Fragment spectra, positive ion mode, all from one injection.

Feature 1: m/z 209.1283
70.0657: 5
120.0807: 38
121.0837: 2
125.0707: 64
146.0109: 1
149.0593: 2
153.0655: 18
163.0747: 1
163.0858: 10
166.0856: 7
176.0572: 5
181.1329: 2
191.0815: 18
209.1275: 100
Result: The ion is C11H17N2O2+. Estimated probability 0.99. Retention 600 s.
Peak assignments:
m/z 209.1275 C11H17N2O2+ precursor
m/z 166.0856 C9H12NO2+ loss of C2H5N
m/z 163.0858 C9H11N2O+ loss of C2H6O
m/z 153.0655 C7H9N2O2+ loss of C4H8
m/z 125.0707 C6H9N2O+ loss of C5H8O
m/z 120.0807 C8H10N+ loss of C3H7NO2
m/z 70.0657 C4H8N+

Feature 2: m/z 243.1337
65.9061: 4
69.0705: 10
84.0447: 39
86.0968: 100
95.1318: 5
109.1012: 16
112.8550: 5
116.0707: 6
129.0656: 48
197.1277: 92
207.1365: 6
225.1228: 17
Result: C11H19N2O4+; most likely C11H18N2O4 as [M+H]+. No structure assigned. Class: Carboxylic acids and derivatives. Estimated probability 0.83. Retention 601 s.
Ranked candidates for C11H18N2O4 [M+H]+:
7% 3-(5-butan-2-yl-3,6-dioxopiperazin-2-yl)propanoic acid, CCC(C)C1NC(=O)C(CCC(=O)O)NC1=O
6% PyroglutamylIsoleucine, CCC(C)C(NC(=O)C1CCC(=O)N1)C(=O)O
5% Pyroglutamylleucine, CC(C)CC(NC(=O)C1CCC(=O)N1)C(=O)O
82% not listed
Peak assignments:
m/z 225.1228 C11H17N2O3+ loss of H2O
m/z 197.1277 C10H17N2O2+ loss of CH2O2
m/z 129.0656 C5H9N2O2+
m/z 116.0707 C5H10NO2+
m/z 109.1012 C8H13+
m/z 86.0968 C5H12N+
m/z 84.0447 C4H6NO+
m/z 69.0705 C5H9+

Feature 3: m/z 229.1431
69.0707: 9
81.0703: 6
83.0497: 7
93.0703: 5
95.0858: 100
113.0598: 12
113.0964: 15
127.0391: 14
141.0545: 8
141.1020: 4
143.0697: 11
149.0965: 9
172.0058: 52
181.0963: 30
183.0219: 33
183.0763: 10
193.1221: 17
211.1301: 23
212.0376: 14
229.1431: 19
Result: C12H21O4+; most likely C12H20O4 as [M+H]+. No structure assigned. Estimated probability 0.96. Retention 601 s.
Peak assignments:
m/z 229.1431 C12H21O4+ precursor
m/z 193.1221 C12H17O2+ loss of 2 H2O
m/z 149.0965 C10H13O+ loss of C2H8O3
m/z 143.0697 C7H11O3+ loss of C5H10O
m/z 141.0545 C7H9O3+ loss of C5H12O
m/z 127.0391 C6H7O3+
m/z 113.0964 C7H13O+
m/z 113.0598 C6H9O2+
m/z 95.0858 C7H11+
m/z 93.0703 C7H9+
m/z 83.0497 C5H7O+
m/z 81.0703 C6H9+
m/z 69.0707 C5H9+

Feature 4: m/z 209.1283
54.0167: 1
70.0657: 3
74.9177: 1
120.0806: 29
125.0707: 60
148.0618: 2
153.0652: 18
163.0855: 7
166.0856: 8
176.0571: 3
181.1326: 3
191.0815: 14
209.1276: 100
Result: The ion is C11H17N2O2+. Estimated probability 0.99. Retention 602 s.
Peak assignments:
m/z 209.1276 C11H17N2O2+ precursor
m/z 181.1326 C10H17N2O+ loss of CO
m/z 166.0856 C9H12NO2+ loss of C2H5N
m/z 163.0855 C9H11N2O+ loss of C2H6O
m/z 153.0652 C7H9N2O2+ loss of C4H8
m/z 125.0707 C6H9N2O+ loss of C5H8O
m/z 120.0806 C8H10N+ loss of C3H7NO2
m/z 70.0657 C4H8N+

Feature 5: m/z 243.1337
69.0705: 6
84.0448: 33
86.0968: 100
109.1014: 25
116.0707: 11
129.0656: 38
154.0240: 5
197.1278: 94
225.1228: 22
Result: C11H19N2O4+; most likely C11H18N2O4 as [M+H]+. No structure assigned. Estimated probability 0.83. Retention 603 s.
Ranked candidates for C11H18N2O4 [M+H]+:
7% 3-(5-butan-2-yl-3,6-dioxopiperazin-2-yl)propanoic acid, CCC(C)C1NC(=O)C(CCC(=O)O)NC1=O
6% PyroglutamylIsoleucine, CCC(C)C(NC(=O)C1CCC(=O)N1)C(=O)O
5% Pyroglutamylleucine, CC(C)CC(NC(=O)C1CCC(=O)N1)C(=O)O
82% not listed
Peak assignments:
m/z 225.1228 C11H17N2O3+ loss of H2O
m/z 197.1278 C10H17N2O2+ loss of CH2O2
m/z 129.0656 C5H9N2O2+
m/z 116.0707 C5H10NO2+
m/z 109.1014 C8H13+
m/z 86.0968 C5H12N+
m/z 84.0448 C4H6NO+
m/z 69.0705 C5H9+

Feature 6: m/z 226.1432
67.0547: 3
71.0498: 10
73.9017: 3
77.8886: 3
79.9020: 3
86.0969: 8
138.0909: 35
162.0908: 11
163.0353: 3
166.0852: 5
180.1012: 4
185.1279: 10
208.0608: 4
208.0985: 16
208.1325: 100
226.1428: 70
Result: C12H20NO3+; most likely C12H19NO3 as [M+H]+. No structure assigned. Estimated probability 0.95. Retention 600 s.
Peak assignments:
m/z 226.1428 C12H20NO3+ precursor
m/z 208.1325 C12H18NO2+ loss of H2O
m/z 180.1012 C10H14NO2+ loss of C2H6O
m/z 166.0852 C9H12NO2+ loss of C3H8O
m/z 162.0908 C10H12NO+ loss of C2H8O2
m/z 138.0909 C8H12NO+ loss of C4H8O2
m/z 86.0969 C5H12N+
m/z 71.0498 C4H7O+

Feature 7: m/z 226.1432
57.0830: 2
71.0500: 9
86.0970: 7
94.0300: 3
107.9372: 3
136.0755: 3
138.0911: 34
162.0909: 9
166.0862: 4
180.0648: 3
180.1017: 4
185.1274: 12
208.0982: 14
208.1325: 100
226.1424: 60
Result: C12H20NO3+; most likely C12H19NO3 as [M+H]+. No structure assigned. Estimated probability 0.95. Retention 601 s.
Peak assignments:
m/z 226.1424 C12H20NO3+ precursor
m/z 208.1325 C12H18NO2+ loss of H2O
m/z 180.1017 C10H14NO2+ loss of C2H6O
m/z 166.0862 C9H12NO2+ loss of C3H8O
m/z 162.0909 C10H12NO+ loss of C2H8O2
m/z 138.0911 C8H12NO+ loss of C4H8O2
m/z 86.0970 C5H12N+
m/z 71.0500 C4H7O+

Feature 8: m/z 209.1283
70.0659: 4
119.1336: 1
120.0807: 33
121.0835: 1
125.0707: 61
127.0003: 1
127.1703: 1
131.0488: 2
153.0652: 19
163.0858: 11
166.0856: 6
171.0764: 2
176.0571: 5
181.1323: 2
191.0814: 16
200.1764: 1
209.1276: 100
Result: The ion is C11H17N2O2+. Estimated probability 0.99. Retention 601 s.
Peak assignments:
m/z 209.1276 C11H17N2O2+ precursor
m/z 166.0856 C9H12NO2+ loss of C2H5N
m/z 163.0858 C9H11N2O+ loss of C2H6O
m/z 153.0652 C7H9N2O2+ loss of C4H8
m/z 125.0707 C6H9N2O+ loss of C5H8O
m/z 120.0807 C8H10N+ loss of C3H7NO2
m/z 70.0659 C4H8N+

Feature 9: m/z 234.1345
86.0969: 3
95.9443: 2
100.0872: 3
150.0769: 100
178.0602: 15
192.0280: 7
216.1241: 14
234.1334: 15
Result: Ion formula probably C11H16N5O+. Estimated probability 0.58. Retention 602 s.
Peak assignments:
m/z 234.1334 C11H16N5O+ precursor
m/z 216.1241 C11H14N5+ loss of H2O
m/z 150.0769 C6H8N5+ loss of C5H8O

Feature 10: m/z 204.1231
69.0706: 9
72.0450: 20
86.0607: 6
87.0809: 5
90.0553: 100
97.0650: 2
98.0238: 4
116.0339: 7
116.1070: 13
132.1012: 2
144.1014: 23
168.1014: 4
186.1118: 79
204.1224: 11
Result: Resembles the [M+H]+ spectrum of a known compound (CCCCC(=O)NCCC(=O)O, m/z 174.1125); the precursor differs by +CH2O. That gives C9H17NO4 ([M+H]+). Treat the relationship as a lead only. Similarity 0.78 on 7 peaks. Retention 601 s.
Peak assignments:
m/z 204.1224 C9H18NO4+ precursor
m/z 186.1118 C9H16NO3+ loss of H2O
m/z 144.1014 C7H14NO2+ loss of C2H4O2
m/z 132.1012 C6H14NO2+ loss of C3H4O2
m/z 90.0553 C3H8NO2+
m/z 87.0809 C5H11O+
m/z 72.0450 C3H6NO+

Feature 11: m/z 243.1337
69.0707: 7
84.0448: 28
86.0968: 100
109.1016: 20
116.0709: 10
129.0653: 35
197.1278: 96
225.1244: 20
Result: C11H19N2O4+; most likely C11H18N2O4 as [M+H]+. No structure assigned. Estimated probability 0.83. Retention 600 s.
Ranked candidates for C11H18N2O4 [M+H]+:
7% 3-(5-butan-2-yl-3,6-dioxopiperazin-2-yl)propanoic acid, CCC(C)C1NC(=O)C(CCC(=O)O)NC1=O
6% PyroglutamylIsoleucine, CCC(C)C(NC(=O)C1CCC(=O)N1)C(=O)O
5% Pyroglutamylleucine, CC(C)CC(NC(=O)C1CCC(=O)N1)C(=O)O
82% not listed
Peak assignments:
m/z 197.1278 C10H17N2O2+ loss of CH2O2
m/z 129.0653 C5H9N2O2+
m/z 116.0709 C5H10NO2+
m/z 109.1016 C8H13+
m/z 86.0968 C5H12N+
m/z 84.0448 C4H6NO+
m/z 69.0707 C5H9+

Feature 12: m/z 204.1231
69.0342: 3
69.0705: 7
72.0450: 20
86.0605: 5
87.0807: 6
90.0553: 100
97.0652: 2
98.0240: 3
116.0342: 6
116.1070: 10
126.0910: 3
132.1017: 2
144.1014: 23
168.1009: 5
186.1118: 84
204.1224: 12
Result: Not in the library, but it fragments like 3-aminopropanoic acid heptanoyl chloride (CCCCCCC(=O)NCCC(=O)O) offset by +1.9793 = +O -CH2. Likely C9H17NO4, observed as [M+H]+. Treat the relationship as a lead only. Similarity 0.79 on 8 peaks. Retention 602 s.
Peak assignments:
m/z 204.1224 C9H18NO4+ precursor
m/z 186.1118 C9H16NO3+ loss of H2O
m/z 144.1014 C7H14NO2+ loss of C2H4O2
m/z 132.1017 C6H14NO2+ loss of C3H4O2
m/z 97.0652 C6H9O+
m/z 90.0553 C3H8NO2+
m/z 87.0807 C5H11O+
m/z 72.0450 C3H6NO+

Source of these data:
Organism or sample type: Streptomyces coelicolor
Acquired on: Diones UltiMate 3000
Preparation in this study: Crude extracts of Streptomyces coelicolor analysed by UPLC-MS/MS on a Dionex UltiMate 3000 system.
Project: Streptomyces data August 2019
Repository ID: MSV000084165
